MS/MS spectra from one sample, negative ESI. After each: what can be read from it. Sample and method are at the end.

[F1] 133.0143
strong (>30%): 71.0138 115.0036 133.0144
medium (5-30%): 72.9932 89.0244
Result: C4H6O5, seen as [M-H]-. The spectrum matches Malic acid, C(=O)(O)C(O)CC(=O)O (MSI level 2). A positional isomer or stereoisomer could give the same spectrum. (Organic acids and derivatives > Hydroxy acids and derivatives). Elutes at 412 s. CE 40.
Annotated peaks: 133.0144 = C4H5O5- (precursor) | 115.0036 = C4H3O4- | 89.0244 = C3H5O3- | 72.9932 = C2HO3- | 71.0138 = C3H3O2-

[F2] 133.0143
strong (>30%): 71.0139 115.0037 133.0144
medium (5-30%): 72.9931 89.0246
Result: [M-H]- of Malic acid (C4H6O5); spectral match. O=C(O)CC(O)C(=O)O. (Organic acids and derivatives > Hydroxy acids and derivatives). Elutes at 423 s. CE 40.
Annotated peaks: 133.0144 = C4H5O5- (precursor) | 115.0037 = C4H3O4- | 89.0246 = C3H5O3- | 72.9931 = C2HO3- | 71.0139 = C3H3O2-

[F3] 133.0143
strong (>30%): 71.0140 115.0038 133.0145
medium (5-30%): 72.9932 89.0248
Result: Ion formula C4H5O5-; adduct and structure open. Likely class: Hydroxy acids and derivatives. (p = 1.00). Elutes at 428 s. CE 40.
Annotated peaks: 133.0145 = C4H5O5- (precursor) | 115.0038 = C4H3O4- | 89.0248 = C3H5O3- | 72.9932 = C2HO3- | 71.0140 = C3H3O2-

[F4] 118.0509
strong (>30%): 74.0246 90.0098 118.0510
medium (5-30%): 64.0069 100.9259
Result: C4H8NO3-; most likely C4H9NO3 as [M-H]-. No structure assigned. (p = 0.94). Elutes at 426 s. CE 25.
Annotated peaks: 118.0510 = C4H8NO3- (precursor) | 74.0246 = C2H4NO2-
Candidates for C4H9NO3 [M-H]-, with the chance of each: threonine, CC(O)C(N)C(=O)O (0.36) | O-methylserine, COCC(N)C(=O)O (0.07) | none of these (0.57)

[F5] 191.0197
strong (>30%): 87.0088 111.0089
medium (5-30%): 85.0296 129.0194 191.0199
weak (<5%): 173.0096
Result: [M-H]- of Citric acid (C6H8O7); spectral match. O=C(O)CC(O)(CC(=O)O)C(=O)O Regioisomers cannot be ruled out by MS2. (Carboxylic acids and derivatives). Elutes at 417 s. CE 30.
Annotated peaks: 191.0199 = C6H7O7- (precursor) | 173.0096 = C6H5O6- | 129.0194 = C5H5O4- | 111.0089 = C5H3O3- | 87.0088 = C3H3O3- | 85.0296 = C4H5O2-

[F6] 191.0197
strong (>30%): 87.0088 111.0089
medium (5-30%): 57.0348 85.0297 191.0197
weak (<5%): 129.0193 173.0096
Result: [M-H]- of Citric acid (C6H8O7); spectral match. O=C(O)CC(O)(CC(=O)O)C(=O)O Regioisomers cannot be ruled out by MS2. Class: Organic acids and derivatives / Carboxylic acids and derivatives. Elutes at 423 s. CE 30.
Annotated peaks: 191.0197 = C6H7O7- (precursor) | 173.0096 = C6H5O6- | 129.0193 = C5H5O4- | 111.0089 = C5H3O3- | 87.0088 = C3H3O3- | 85.0297 = C4H5O2- | 57.0348 = C3H5O-

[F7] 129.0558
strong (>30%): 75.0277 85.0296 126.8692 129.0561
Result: C6H9O3-; most likely C6H10O3 as [M-H]-. No structure assigned. (p = 0.92). Elutes at 427 s. CE 30.
Annotated peaks: 129.0561 = C6H9O3- (precursor) | 85.0296 = C4H5O2-
Candidates for C6H10O3 [M-H]-, with the chance of each: 2-Oxohexanoic acid, CCCCC(=O)C(=O)O (0.28) | 4-methyl-2-oxopentanoic acid, CC(C)CC(=O)C(=O)O (0.05) | 4-hydroxy-2-methylidenepentanoic acid, C=C(CC(C)O)C(=O)O (0.05) | none of these (0.62)

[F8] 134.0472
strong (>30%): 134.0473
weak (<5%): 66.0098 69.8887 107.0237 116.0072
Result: Ion formula C5H4N5-; adduct and structure open. (p = 1.00). Elutes at 429 s. CE 10.

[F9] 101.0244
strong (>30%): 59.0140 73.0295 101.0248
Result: Ion formula C4H5O3-; adduct and structure open. (p = 1.00). Elutes at 420 s. CE 40.
Annotated peaks: 101.0248 = C4H5O3- (precursor) | 73.0295 = C3H5O2- | 59.0140 = C2H3O2-

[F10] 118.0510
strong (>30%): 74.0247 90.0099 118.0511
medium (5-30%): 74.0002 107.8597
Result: C4H8NO3-; most likely C4H9NO3 as [M-H]-. No structure assigned. (p = 0.92). Elutes at 420 s. CE 25.
Annotated peaks: 118.0511 = C4H8NO3- (precursor) | 74.0247 = C2H4NO2-
Candidates for C4H9NO3 [M-H]-, with the chance of each: threonine, CC(O)C(N)C(=O)O (0.36) | O-methylserine, COCC(N)C(=O)O (0.05) | none of these (0.59)

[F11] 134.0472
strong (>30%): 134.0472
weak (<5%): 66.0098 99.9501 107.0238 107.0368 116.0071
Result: Ion formula C5H4N5-; adduct and structure open. (p = 1.00). Elutes at 413 s. CE 10.
Annotated peaks: 134.0472 = C5H4N5- (precursor) | 107.0368 = C4H3N4-

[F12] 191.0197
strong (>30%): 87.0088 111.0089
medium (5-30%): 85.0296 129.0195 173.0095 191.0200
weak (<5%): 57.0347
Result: Neutral formula C6H8O7 ([M-H]-); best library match Citric acid, SMILES O=C(O)CC(O)(CC(=O)O)C(=O)O. A positional isomer or stereoisomer could give the same spectrum. (Organic acids and derivatives > Carboxylic acids and derivatives). Elutes at 412 s. CE 30.
Annotated peaks: 191.0200 = C6H7O7- (precursor) | 173.0095 = C6H5O6- | 129.0195 = C5H5O4- | 111.0089 = C5H3O3- | 87.0088 = C3H3O3- | 85.0296 = C4H5O2- | 57.0347 = C3H5O-

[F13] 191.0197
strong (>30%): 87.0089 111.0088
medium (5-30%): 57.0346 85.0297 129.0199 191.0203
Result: Citric acid, C6H8O7, [M-H]-, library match (level 2). SMILES O=C(O)CC(O)(CC(=O)O)C(=O)O. Class: Organic acids and derivatives > Carboxylic acids and derivatives. Elutes at 428 s. CE 30.
Annotated peaks: 191.0203 = C6H7O7- (precursor) | 129.0199 = C5H5O4- | 111.0088 = C5H3O3- | 87.0089 = C3H3O3- | 85.0297 = C4H5O2- | 57.0346 = C3H5O-

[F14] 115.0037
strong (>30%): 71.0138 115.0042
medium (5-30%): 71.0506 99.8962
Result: Ion formula C4H3O4-; adduct and structure open. (p = 1.00). Elutes at 428 s. CE 10.
Annotated peaks: 115.0042 = C4H3O4- (precursor) | 71.0138 = C3H3O2-

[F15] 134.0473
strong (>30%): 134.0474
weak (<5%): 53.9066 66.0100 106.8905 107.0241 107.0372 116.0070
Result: Ion formula C5H4N5-; adduct and structure open. (p = 1.00). Elutes at 418 s. CE 10.
Annotated peaks: 134.0474 = C5H4N5- (precursor) | 107.0372 = C4H3N4-

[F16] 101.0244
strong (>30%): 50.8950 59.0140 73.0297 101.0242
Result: Ion formula C4H5O3-; adduct and structure open. (p = 0.99). Elutes at 414 s. CE 40.
Annotated peaks: 101.0242 = C4H5O3- (precursor) | 73.0297 = C3H5O2- | 59.0140 = C2H3O2-

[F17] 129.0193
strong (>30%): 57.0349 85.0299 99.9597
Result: C5H5O4-; most likely C5H6O4 as [M-H]-. No structure assigned. (p = 0.90). Elutes at 429 s. CE 50.
Annotated peaks: 85.0299 = C4H5O2- | 57.0349 = C3H5O-
Candidates for C5H6O4 [M-H]-, with the chance of each: Acetylpyruvic acid, CC(=O)CC(=O)C(=O)O (0.30) | 2,5-dioxopentanoic acid, O=CCCC(=O)C(=O)O (0.09) | 2,6-dioxabicyclo[3.1.0]hexane-3-carboxylic acid, O=C(O)C1CC2OC2O1 (0.08) | Monomethyl fumarate, COC(=O)C=CC(=O)O (0.07) | O=C1CCC(C(=O)O)O1 (0.04) | none of these (0.42)

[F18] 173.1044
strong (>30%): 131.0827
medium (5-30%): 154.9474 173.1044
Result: Ion formula C6H13N4O2-; adduct and structure open. Likely class: Carboxylic acids and derivatives. (p = 1.00). Elutes at 429 s. CE 40.
Annotated peaks: 173.1044 = C6H13N4O2- (precursor) | 131.0827 = C5H11N2O2-

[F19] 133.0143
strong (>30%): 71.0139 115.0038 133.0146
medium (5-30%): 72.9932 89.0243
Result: Ion formula C4H5O5-; adduct and structure open. Likely class: Hydroxy acids and derivatives. (p = 1.00). Elutes at 418 s. CE 40.
Annotated peaks: 133.0146 = C4H5O5- (precursor) | 115.0038 = C4H3O4- | 89.0243 = C3H5O3- | 72.9932 = C2HO3- | 71.0139 = C3H3O2-

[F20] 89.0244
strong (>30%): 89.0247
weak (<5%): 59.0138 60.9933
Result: C3H5O3-; most likely C3H6O3 as [M-H]-. No structure assigned. (p = 0.97). Elutes at 426 s. CE 30.
Annotated peaks: 89.0247 = C3H5O3- (precursor) | 60.9933 = CHO3- | 59.0138 = C2H3O2-
Candidates for C3H6O3 [M-H]-, with the chance of each: 3-hydroxypropionic acid, O=C(O)CCO (0.15) | Methoxyacetic acid, COCC(=O)O (0.07) | Lactic acid, CC(O)C(=O)O (0.07) | monoethyl carbonate, CCOC(=O)O (0.05) | Dihydroxyacetone, O=C(CO)CO (0.05) | none of these (0.61)

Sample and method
Acquired on: Thermo Orbitrap Exploris 120
Sample metadata: run type: pooled QC; chromatography: HILIC; Atlantis Premier BEH Z-HILIC Column (2.1 × 100 mm, 1.7 μm); material: Tumor cells
Title: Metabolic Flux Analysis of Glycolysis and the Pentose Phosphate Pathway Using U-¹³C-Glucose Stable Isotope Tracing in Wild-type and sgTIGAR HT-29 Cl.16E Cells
